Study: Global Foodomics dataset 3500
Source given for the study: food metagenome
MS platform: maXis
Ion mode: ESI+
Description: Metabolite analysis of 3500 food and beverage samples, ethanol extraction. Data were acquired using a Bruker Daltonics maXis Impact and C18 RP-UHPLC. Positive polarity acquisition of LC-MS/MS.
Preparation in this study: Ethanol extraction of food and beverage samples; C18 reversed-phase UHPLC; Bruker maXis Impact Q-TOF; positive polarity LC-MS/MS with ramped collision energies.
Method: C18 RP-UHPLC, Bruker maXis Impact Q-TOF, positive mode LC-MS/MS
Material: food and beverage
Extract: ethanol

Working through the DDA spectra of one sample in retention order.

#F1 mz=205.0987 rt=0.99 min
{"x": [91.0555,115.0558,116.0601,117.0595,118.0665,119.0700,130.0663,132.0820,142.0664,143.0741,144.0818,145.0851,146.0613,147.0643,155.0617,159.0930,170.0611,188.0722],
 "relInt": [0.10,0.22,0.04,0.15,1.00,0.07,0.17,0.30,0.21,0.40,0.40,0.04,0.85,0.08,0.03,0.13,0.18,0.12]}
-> Level 2: Tryptophan | C11H12N2O2 | [M+H]+ | NC(Cc1c[nH]c2ccccc12)C(=O)O No standard was run, so an isomer is possible. Compound class: Organoheterocyclic compounds / Indoles and derivatives.
Peak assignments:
91.0555 = C7H7+
115.0558 = C9H7+ (loss of C2H6N2O2)
118.0665 = C8H8N+ (piece *c1c[nH]c2ccccc12)
130.0663 = C9H8N+ indolylmethyl (quinolinium)
132.0820 = C9H10N+ (piece *Cc1c[nH]c2ccccc12)
142.0664 = C10H8N+ (loss of CH5NO2)
144.0818 = C10H10N+ (loss of CH3NO2)
146.0613 = C9H8NO+ (loss of C2H5NO)
159.0930 = C10H11N2+ tryptophan immonium
170.0611 = C11H8NO+ (loss of H2O + NH3)
188.0722 = C11H10NO2+ (loss of NH3)

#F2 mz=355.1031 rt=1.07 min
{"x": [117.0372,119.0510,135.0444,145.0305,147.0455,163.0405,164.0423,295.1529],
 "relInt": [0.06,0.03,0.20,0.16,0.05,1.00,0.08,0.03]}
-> C16H18O9, seen as [M+H]+. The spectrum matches Chlorogenic Acid, O=C(C=Cc1ccc(O)c(O)c1)OC1CC(O)(C(=O)O)CC(O)C1O (MSI level 2). Could also be Cryptochlorogenic acid (O=C(C=Cc1ccc(O)c(O)c1)OC1C(O)CC(O)(C(=O)O)CC1O). (Organic oxygen compounds > Organooxygen compounds).
Peak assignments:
135.0444 = C8H7O2+
145.0305 = C9H5O2+
163.0405 = C9H7O3+

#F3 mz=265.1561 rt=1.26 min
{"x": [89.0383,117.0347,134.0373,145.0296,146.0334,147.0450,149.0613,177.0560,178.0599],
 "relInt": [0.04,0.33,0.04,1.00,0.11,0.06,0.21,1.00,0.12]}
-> Neutral formula C14H20N2O3 ([M+H]+); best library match Feruloylputrescine, SMILES COc1cc(C=CC(=O)NCCCCN)ccc1O. Compound class: Phenylpropanoids and polyketides / Cinnamic acids and derivatives.
Peak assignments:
89.0383 = C7H5+
117.0347 = C8H5O+
145.0296 = C9H5O2+
149.0613 = C9H9O2+ (piece *C=Cc1ccc(O)c(OC)c1)
177.0560 = C10H9O3+ feruloyl acylium

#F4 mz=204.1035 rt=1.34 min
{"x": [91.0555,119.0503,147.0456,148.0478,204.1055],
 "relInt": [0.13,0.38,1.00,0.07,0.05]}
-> Ion formula C12H14NO2+; adduct and structure open. Estimated probability 0.99.
Peak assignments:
91.0555 = C7H7+
119.0503 = C8H7O+ (loss of C4H7NO)
147.0456 = C9H7O2+ (loss of C3H7N)
204.1055 = precursor

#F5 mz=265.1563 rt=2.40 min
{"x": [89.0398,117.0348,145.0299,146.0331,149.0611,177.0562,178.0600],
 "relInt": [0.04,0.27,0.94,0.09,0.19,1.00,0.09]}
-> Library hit: Feruloylputrescine; C14H20N2O3; [M+H]+; COc1cc(C=CC(=O)NCCCCN)ccc1O. Regioisomers cannot be ruled out by MS2. Belongs to Phenylpropanoids and polyketides / Cinnamic acids and derivatives.
Peak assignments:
89.0398 = C7H5+
117.0348 = C8H5O+
145.0299 = C9H5O2+
149.0611 = C9H9O2+ (piece *C=Cc1ccc(O)c(OC)c1)
177.0562 = C10H9O3+ feruloyl acylium

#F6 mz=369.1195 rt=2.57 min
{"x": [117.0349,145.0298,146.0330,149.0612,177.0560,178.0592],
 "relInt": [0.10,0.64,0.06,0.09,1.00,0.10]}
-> [M+H]+ of C17H20O9: 3-O-Feruloylquinic acid, COc1cc(C=CC(=O)OC2CC(O)(C(=O)O)CC(O)C2O)ccc1O, or an isomer much like it. Likely class: Organooxygen compounds. Estimated probability 0.95.
Peak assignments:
117.0349 = C8H5O+
145.0298 = C9H5O2+
149.0612 = C9H9O2+
177.0560 = C10H9O3+
Structure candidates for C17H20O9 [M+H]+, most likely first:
3-O-Feruloylquinic acid, COc1cc(C=CC(=O)OC2CC(O)(C(=O)O)CC(O)C2O)ccc1O, p=0.34
COc1ccc(C=CC(=O)OC2CC(O)(C(=O)O)CC(O)C2O)cc1O, p=0.08
4-Feruloylquinic acid, COc1cc(C=CC(=O)OC2C(O)CC(O)(C(=O)O)CC2O)ccc1O, p=0.04
other, p=0.54

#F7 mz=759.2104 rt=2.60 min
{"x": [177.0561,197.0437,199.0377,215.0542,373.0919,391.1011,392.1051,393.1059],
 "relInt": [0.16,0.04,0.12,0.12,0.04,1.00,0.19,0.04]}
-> Ion formula C34H40NaO18+; adduct and structure open. Estimated probability 0.97.
Peak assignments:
177.0561 = C10H9O3+
197.0437 = C7H10NaO5+
199.0377 = C10H8NaO3+
215.0542 = C7H12NaO6+

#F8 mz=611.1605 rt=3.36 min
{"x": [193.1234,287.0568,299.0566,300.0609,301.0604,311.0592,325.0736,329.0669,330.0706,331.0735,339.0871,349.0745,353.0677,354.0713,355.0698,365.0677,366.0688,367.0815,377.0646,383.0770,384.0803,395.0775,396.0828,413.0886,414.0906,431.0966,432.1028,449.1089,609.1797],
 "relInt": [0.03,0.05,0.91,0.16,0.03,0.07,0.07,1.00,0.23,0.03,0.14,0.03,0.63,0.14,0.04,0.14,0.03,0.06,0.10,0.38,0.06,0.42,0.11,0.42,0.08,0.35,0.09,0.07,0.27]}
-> Ion formula C27H31O16+; adduct and structure open. Likely class: Flavonoids. Estimated probability 1.00.
Peak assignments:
287.0568 = C15H11O6+
299.0566 = C16H11O6+
311.0592 = C17H11O6+
325.0736 = C18H13O6+
329.0669 = C17H13O7+
339.0871 = C19H15O6+
353.0677 = C19H13O7+
367.0815 = C20H15O7+
383.0770 = C20H15O8+
413.0886 = C21H17O9+
449.1089 = C21H21O11+

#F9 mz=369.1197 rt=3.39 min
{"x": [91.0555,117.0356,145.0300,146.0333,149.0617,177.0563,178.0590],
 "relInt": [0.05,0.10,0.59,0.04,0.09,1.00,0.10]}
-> Level 2: 4-Feruloylquinic acid | C17H20O9 | [M+H]+ | COc1cc(C=CC(=O)OC2C(O)CC(O)(C(=O)O)CC2O)ccc1O Ambiguous: 3-O-Feruloylquinic acid (COc1cc(C=CC(=O)OC2CC(O)(C(=O)O)CC(O)C2O)ccc1O) fits too. Class: Organic oxygen compounds / Organooxygen compounds.
Peak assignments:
117.0356 = C8H5O+
145.0300 = C9H5O2+
149.0617 = C9H9O2+
177.0563 = C10H9O3+

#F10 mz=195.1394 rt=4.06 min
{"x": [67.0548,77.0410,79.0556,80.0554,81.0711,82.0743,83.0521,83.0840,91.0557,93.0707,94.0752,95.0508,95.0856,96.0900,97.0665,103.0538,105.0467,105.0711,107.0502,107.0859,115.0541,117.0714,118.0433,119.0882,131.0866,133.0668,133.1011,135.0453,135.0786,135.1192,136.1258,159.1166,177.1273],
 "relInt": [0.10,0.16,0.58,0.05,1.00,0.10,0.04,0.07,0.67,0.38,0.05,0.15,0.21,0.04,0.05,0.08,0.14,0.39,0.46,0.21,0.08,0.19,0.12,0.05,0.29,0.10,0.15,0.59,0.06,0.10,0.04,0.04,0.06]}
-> Ion formula C12H19O2+; adduct and structure open. Estimated probability 1.00.
Peak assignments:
67.0548 = C5H7+
77.0410 = C6H5+
79.0556 = C6H7+
81.0711 = C6H9+
91.0557 = C7H7+
93.0707 = C7H9+
95.0508 = C6H7O+
95.0856 = C7H11+
97.0665 = C6H9O+ (loss of C6H10O)
103.0538 = C8H7+ (loss of C4H12O2)
105.0711 = C8H9+ (loss of C4H10O2)
107.0502 = C7H7O+ (loss of C5H12O)
107.0859 = C8H11+ (loss of C4H8O2)
115.0541 = C9H7+ (loss of C3H12O2)
117.0714 = C9H9+ (loss of C3H10O2)
119.0882 = C9H11+ (loss of C3H8O2)
131.0866 = C10H11+ (loss of C2H8O2)
133.0668 = C9H9O+ (loss of C3H10O)
133.1011 = C10H13+ (loss of C2H6O2)
135.1192 = C10H15+ (loss of C2H4O2)
177.1273 = C12H17O+ (loss of H2O)

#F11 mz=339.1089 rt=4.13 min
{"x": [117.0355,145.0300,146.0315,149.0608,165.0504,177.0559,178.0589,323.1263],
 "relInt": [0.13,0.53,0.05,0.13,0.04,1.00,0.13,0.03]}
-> Ion formula C16H19O8+; adduct and structure open. Likely class: Cinnamic acids and derivatives. Estimated probability 0.99.
Peak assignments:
117.0355 = C8H5O+
145.0300 = C9H5O2+
149.0608 = C9H9O2+
177.0559 = C10H9O3+

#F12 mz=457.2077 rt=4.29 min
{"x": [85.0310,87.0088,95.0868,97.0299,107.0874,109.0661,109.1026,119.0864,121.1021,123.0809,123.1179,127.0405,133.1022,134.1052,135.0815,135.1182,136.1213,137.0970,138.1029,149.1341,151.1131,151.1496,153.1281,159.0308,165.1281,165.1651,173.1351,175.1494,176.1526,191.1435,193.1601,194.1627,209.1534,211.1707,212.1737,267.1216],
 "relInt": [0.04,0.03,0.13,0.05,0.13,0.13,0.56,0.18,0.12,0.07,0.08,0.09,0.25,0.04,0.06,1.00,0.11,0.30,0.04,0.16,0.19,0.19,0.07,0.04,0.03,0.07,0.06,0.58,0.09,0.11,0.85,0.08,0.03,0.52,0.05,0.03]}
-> Ion formula C22H33O10+; adduct and structure open. Estimated probability 0.99.
Peak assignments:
95.0868 = C7H11+
97.0299 = C5H5O2+
107.0874 = C8H11+
109.0661 = C7H9O+
109.1026 = C8H13+
119.0864 = C9H11+
121.1021 = C9H13+
123.0809 = C8H11O+
123.1179 = C9H15+
127.0405 = C6H7O3+
133.1022 = C10H13+
135.0815 = C9H11O+
135.1182 = C10H15+
137.0970 = C9H13O+
149.1341 = C11H17+
151.1131 = C10H15O+
151.1496 = C11H19+
153.1281 = C10H17O+
159.0308 = C6H7O5+
165.1651 = C12H21+
173.1351 = C13H17+
175.1494 = C13H19+
191.1435 = C13H19O+
193.1601 = C13H21O+
211.1707 = C13H23O2+

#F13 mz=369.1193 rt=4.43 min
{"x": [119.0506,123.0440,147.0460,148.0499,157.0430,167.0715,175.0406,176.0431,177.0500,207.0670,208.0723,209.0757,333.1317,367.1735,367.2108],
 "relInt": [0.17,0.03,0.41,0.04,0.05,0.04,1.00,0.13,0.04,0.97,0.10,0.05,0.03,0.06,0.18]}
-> Ion formula C17H21O9+; adduct and structure open. Likely class: Cinnamic acids and derivatives. Estimated probability 1.00.
Peak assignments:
119.0506 = C8H7O+
147.0460 = C9H7O2+
175.0406 = C10H7O3+
207.0670 = C11H11O4+

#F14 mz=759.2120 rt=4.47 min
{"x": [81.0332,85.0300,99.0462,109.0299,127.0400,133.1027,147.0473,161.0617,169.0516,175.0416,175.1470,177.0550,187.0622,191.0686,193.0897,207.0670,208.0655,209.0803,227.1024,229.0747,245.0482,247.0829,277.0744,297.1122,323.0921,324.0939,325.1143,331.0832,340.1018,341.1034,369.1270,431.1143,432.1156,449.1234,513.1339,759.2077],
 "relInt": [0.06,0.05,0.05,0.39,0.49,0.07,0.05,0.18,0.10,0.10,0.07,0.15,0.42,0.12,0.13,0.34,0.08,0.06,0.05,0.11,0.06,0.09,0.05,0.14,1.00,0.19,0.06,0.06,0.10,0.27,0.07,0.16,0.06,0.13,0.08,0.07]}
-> Ion formula C34H40NaO18+; adduct and structure open. Another ion of the same compound would help confirm this. Estimated probability 0.93.
Peak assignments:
85.0300 = C4H5O2+
99.0462 = C5H7O2+
109.0299 = C6H5O2+
127.0400 = C6H7O3+
133.1027 = C10H13+
161.0617 = C10H9O2+
169.0516 = C8H9O4+
175.0416 = C10H7O3+
187.0622 = C8H11O5+
191.0686 = C9H12NaO3+
193.0897 = C11H13O3+
229.0747 = C10H13O6+
245.0482 = C13H9O5+
277.0744 = C14H13O6+
513.1339 = C22H25O14+

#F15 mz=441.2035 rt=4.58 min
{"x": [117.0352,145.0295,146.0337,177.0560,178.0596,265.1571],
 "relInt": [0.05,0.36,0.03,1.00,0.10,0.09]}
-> Neutral formula C24H28N2O6 ([M+H]+); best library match Diferuloyl putrescine, SMILES O(C)c1cc(C=CC(=O)NCCCCNC(=O)C=Cc2ccc(O)c(OC)c2)ccc1O. Regioisomers cannot be ruled out by MS2. Compound class: Benzenoids / Phenols.
Peak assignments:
117.0352 = C8H5O+
145.0295 = C9H5O2+
177.0560 = C10H9O3+ feruloyl acylium
265.1571 = C14H21N2O3+ (piece *NCCCCNC(=O)C=Cc1ccc(O)c(OC)c1)

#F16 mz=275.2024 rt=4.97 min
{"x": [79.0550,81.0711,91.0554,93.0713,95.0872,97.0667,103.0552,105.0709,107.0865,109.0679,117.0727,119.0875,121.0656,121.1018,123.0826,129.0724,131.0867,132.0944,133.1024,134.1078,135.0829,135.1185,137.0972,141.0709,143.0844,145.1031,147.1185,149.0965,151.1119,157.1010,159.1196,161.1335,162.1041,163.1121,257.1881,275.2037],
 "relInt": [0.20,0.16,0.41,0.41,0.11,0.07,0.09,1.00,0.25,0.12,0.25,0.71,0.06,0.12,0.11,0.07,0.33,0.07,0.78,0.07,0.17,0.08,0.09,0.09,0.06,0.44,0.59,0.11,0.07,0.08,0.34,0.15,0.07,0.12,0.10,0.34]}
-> Ion formula C18H27O2+; adduct and structure open. Likely class: Fatty Acyls. Estimated probability 1.00.
Peak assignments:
79.0550 = C6H7+
81.0711 = C6H9+
91.0554 = C7H7+
93.0713 = C7H9+
95.0872 = C7H11+
97.0667 = C6H9O+
103.0552 = C8H7+
105.0709 = C8H9+
107.0865 = C8H11+
117.0727 = C9H9+
119.0875 = C9H11+
121.0656 = C8H9O+
121.1018 = C9H13+
123.0826 = C8H11O+
129.0724 = C10H9+
131.0867 = C10H11+
133.1024 = C10H13+
135.0829 = C9H11O+
135.1185 = C10H15+
137.0972 = C9H13O+
141.0709 = C11H9+
145.1031 = C11H13+
147.1185 = C11H15+
149.0965 = C10H13O+
151.1119 = C10H15O+
157.1010 = C12H13+
159.1196 = C12H15+
161.1335 = C12H17+
163.1121 = C11H15O+
275.2037 = precursor

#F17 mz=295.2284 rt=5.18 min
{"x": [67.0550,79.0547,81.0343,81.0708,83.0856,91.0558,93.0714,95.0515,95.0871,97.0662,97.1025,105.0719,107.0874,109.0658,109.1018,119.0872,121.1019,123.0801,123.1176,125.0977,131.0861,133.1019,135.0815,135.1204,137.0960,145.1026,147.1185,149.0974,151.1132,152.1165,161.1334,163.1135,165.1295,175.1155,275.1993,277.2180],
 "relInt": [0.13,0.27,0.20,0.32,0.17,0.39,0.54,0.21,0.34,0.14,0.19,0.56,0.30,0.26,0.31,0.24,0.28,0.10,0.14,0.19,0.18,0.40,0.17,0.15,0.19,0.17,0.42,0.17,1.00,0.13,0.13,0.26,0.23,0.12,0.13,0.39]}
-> Ion formula C18H31O3+; adduct and structure open. Estimated probability 1.00.
Peak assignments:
67.0550 = C5H7+
79.0547 = C6H7+
81.0343 = C5H5O+
81.0708 = C6H9+
83.0856 = C6H11+
91.0558 = C7H7+
93.0714 = C7H9+
95.0515 = C6H7O+
95.0871 = C7H11+
97.0662 = C6H9O+
97.1025 = C7H13+
105.0719 = C8H9+
107.0874 = C8H11+
109.0658 = C7H9O+
109.1018 = C8H13+
119.0872 = C9H11+
121.1019 = C9H13+
123.0801 = C8H11O+
123.1176 = C9H15+
125.0977 = C8H13O+
131.0861 = C10H11+
133.1019 = C10H13+
135.0815 = C9H11O+
137.0960 = C9H13O+
145.1026 = C11H13+
147.1185 = C11H15+
149.0974 = C10H13O+
151.1132 = C10H15O+
161.1334 = C12H17+
163.1135 = C11H15O+
165.1295 = C11H17O+
277.2180 = C18H29O2+ (loss of H2O)

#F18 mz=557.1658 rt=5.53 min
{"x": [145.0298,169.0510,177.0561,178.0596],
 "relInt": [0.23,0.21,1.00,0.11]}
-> Ion formula C28H29O12+; adduct and structure open. Likely class: Cinnamic acids and derivatives. Estimated probability 0.91.
Peak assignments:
145.0298 = C9H5O2+
169.0510 = C8H9O4+
177.0561 = C10H9O3+
